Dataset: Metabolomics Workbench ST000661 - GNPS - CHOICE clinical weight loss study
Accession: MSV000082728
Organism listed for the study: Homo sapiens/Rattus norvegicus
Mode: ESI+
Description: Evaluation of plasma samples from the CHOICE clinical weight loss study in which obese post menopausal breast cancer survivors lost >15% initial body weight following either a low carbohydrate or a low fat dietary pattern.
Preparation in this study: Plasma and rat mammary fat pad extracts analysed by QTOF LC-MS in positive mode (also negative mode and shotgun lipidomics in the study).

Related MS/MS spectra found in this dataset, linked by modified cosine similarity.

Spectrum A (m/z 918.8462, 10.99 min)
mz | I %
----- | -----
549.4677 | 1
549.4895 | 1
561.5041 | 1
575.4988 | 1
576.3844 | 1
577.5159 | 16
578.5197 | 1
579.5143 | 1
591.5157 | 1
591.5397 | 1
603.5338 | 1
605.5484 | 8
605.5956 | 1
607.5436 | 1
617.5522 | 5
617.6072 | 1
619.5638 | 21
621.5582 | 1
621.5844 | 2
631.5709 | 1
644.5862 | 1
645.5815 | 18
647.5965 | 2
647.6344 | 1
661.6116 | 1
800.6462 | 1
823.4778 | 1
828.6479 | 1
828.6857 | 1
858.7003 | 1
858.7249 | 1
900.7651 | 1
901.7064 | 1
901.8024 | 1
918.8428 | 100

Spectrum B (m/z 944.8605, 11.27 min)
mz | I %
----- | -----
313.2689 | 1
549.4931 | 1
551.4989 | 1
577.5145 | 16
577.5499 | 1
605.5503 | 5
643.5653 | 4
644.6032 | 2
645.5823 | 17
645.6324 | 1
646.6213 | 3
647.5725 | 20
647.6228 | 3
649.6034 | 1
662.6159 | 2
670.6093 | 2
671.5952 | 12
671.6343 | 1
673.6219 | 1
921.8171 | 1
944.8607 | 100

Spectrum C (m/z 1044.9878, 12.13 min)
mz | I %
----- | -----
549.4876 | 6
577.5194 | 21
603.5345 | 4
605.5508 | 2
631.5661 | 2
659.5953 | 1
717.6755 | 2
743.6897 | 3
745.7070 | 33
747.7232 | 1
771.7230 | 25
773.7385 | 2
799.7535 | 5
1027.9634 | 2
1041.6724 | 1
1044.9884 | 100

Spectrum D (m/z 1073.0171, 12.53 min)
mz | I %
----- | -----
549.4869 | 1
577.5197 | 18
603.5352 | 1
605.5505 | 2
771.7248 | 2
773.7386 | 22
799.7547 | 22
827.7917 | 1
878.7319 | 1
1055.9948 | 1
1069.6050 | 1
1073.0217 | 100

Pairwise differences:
D = C +C2H4 (28.0293)
D = B +C9H20 (128.1566)
C = A +C9H18 (126.1416)

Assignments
D: Ion formula probably C69H134NO6+.
C: Ion formula probably C67H130NO6+.
B: Lipid: TG 57:3 (C60H110O6, [M+NH4]+). Only the total of carbons and double bonds is known.
A: triacylglycerol; TG 55:2; C58H108O6; [M+NH4]+. Sum composition; the individual chains are not resolved.
